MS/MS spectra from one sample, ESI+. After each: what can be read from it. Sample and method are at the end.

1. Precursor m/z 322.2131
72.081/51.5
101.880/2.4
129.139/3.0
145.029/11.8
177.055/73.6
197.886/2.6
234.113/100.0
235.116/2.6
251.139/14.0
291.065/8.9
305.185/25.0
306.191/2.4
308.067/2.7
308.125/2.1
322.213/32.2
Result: C17H28N3O3+; most likely C17H27N3O3 as [M+H]+. No structure assigned. (p = 0.99). RT 183 s.
Candidates for C17H27N3O3 [M+H]+, with the chance of each: COc1cc(C=CC(=O)NCCCNCCCCN)ccc1O (in silico) (0.18); COc1cc(C=CC(=O)NCCCCNCCCN)ccc1O (0.16); other (0.66)

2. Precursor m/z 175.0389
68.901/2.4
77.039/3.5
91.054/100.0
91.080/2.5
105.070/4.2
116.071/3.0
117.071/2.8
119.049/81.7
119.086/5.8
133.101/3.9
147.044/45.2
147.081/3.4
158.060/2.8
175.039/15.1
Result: Ion formula C10H7O3+; adduct and structure open. (p = 1.00). RT 198 s.

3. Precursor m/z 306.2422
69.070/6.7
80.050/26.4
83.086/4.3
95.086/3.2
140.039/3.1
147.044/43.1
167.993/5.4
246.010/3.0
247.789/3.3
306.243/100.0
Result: Tentative composition C19H32NO2+. (p = 0.81). RT 265 s.

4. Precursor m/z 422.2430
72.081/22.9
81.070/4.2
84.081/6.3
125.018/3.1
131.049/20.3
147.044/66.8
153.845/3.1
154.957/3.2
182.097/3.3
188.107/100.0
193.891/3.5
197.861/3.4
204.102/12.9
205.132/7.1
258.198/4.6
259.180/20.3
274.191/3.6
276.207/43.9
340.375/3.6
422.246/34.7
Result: C25H32N3O3+; most likely C25H31N3O3 as [M+H]+. No structure assigned. (p = 0.95). RT 209 s.

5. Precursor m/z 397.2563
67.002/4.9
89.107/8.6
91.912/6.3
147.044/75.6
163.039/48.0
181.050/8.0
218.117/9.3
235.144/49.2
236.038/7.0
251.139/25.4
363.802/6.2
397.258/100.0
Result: No annotation. RT 199 s.

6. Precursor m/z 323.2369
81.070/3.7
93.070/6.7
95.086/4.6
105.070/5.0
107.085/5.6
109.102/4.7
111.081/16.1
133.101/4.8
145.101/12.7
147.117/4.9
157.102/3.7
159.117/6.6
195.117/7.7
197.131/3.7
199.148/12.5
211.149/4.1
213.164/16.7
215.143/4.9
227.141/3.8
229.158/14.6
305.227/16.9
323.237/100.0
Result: Tentative composition C23H31O+. (p = 0.73). RT 264 s.

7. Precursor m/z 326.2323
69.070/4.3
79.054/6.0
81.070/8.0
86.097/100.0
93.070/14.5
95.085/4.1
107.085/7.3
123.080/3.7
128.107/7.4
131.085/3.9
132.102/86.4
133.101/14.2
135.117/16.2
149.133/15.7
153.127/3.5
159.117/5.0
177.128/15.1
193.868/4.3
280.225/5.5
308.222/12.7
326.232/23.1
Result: Ion formula C18H32NO4+; adduct and structure open. (p = 1.00). RT 271 s.
Candidates for C18H31NO4 [M+H]+, with the chance of each: N-<9,10-dihydrojasmonoyl>-(S)-isoleucine, CCCCCC1C(=O)CCC1CC(=O)NC(C(=O)O)C(C)CC (0.21); other (0.79)

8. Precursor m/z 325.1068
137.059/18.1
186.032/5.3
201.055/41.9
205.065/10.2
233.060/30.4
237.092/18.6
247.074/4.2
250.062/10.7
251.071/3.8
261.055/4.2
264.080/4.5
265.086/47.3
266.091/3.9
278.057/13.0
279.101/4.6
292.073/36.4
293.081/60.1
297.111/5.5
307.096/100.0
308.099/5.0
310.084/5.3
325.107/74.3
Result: Ion formula C19H17O5+; adduct and structure open. (p = 1.00). RT 231 s.

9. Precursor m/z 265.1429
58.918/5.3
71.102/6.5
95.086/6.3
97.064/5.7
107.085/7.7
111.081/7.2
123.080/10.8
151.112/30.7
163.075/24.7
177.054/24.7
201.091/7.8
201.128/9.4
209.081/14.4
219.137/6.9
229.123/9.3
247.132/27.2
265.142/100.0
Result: Ion formula C15H21O4+; adduct and structure open. (p = 1.00). RT 209 s.

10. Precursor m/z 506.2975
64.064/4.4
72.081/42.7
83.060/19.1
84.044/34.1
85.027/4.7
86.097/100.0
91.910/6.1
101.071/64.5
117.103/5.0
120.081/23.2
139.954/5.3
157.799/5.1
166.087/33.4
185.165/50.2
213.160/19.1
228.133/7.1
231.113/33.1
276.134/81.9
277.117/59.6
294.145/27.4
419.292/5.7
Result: C25H40N5O6+; most likely C25H39N5O6 as [M+H]+. No structure assigned. (p = 0.98). RT 176 s.
Candidates for C25H39N5O6 [M+H]+, with the chance of each: CCC(C)C(N)C(=O)NC(C(=O)NC(CCC(N)=O)C(=O)NC(Cc1ccccc1)C(=O)O)C(C)C (in silico) (0.20); other (0.80)

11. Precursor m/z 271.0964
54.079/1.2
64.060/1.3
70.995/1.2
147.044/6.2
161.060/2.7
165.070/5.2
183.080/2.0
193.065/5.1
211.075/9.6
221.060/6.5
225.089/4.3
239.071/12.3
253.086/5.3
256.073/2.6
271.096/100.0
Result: Ion formula C16H15O4+; adduct and structure open. (p = 1.00). RT 194 s.

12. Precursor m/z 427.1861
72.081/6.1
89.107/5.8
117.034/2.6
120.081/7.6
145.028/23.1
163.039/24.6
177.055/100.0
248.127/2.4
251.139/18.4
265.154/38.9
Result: C23H27N2O6+; most likely C23H26N2O6 as [M+H]+. No structure assigned. (p = 1.00). RT 208 s.
Candidates for C23H26N2O6 [M+H]+, with the chance of each: COc1cc(C=CC(=O)NCCCCNC(=O)C=Cc2ccc(O)c(O)c2)ccc1O (in silico) (0.20); other (0.80)

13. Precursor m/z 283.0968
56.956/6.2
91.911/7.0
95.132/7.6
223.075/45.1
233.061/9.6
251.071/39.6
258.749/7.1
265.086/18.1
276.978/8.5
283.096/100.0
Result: Ion formula C17H15O4+; adduct and structure open. (p = 0.98). RT 202 s.

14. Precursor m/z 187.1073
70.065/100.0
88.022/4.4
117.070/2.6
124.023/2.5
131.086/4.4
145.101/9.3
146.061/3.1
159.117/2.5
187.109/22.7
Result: C8H15N2O3+; most likely C8H14N2O3 as [M+H]+. No structure assigned. (p = 0.96). RT 214 s.
Candidates for C8H14N2O3 [M+H]+, with the chance of each: H-pro-ala-oh, CC(NC(=O)C1CCCN1)C(=O)O (0.19); other (0.81)

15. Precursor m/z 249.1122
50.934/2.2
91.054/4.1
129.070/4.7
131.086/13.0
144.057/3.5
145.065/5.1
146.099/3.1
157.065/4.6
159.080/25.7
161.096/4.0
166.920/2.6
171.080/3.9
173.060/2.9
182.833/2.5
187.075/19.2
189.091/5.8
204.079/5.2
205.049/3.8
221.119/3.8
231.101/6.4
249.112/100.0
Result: Ion formula C14H17O4+; adduct and structure open. (p = 1.00). RT 177 s.

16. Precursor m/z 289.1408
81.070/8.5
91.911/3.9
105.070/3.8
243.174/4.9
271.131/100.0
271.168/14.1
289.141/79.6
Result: Ion formula C15H22NaO4+; adduct and structure open. (p = 0.92). RT 197 s.

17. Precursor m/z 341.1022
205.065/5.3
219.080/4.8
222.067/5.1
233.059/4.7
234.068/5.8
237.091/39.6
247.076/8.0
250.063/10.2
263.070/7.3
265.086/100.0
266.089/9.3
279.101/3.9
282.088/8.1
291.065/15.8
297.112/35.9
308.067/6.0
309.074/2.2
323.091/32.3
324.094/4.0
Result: C19H17O6+; most likely C19H16O6 as [M+H]+. No structure assigned. (p = 0.97). RT 184 s.

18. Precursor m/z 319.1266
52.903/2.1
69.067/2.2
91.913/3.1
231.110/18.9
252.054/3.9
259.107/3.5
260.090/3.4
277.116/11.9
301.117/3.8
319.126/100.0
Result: C14H20N2NaO5+; most likely C14H20N2O5 as [M+Na]+. No structure assigned. (p = 0.92). RT 193 s.

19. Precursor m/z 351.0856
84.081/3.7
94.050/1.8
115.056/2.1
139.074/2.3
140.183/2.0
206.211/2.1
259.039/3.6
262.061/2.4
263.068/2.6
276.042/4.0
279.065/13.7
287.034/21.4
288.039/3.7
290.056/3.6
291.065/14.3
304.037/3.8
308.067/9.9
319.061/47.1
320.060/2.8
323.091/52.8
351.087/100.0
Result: Ion formula C20H15O6+; adduct and structure open. (p = 0.95). RT 219 s.

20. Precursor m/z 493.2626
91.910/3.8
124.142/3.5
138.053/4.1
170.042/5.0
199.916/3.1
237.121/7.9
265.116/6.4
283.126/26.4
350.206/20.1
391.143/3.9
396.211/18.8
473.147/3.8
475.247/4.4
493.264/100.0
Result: C22H38N4NaO7+; most likely C22H38N4O7 as [M+Na]+. No structure assigned. (p = 0.95). RT 202 s.

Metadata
Sample origin: Mus musculus
Mass spectrometer: Q Exactive
Study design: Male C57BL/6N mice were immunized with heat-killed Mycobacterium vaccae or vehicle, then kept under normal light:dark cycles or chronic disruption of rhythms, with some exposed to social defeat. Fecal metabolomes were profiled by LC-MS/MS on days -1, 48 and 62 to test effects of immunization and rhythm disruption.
Time: day 48
Strain: C57BL/6N
Setting: chronic disruption of rhythms
Treatment: vehicle (borate-buffered saline)
Social defeat: SHC
Latitude and longitude as deposited: 40.10 N, 107.25 W
Method: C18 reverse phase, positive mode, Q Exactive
Material: feces
Title: ONR Primary - Stool
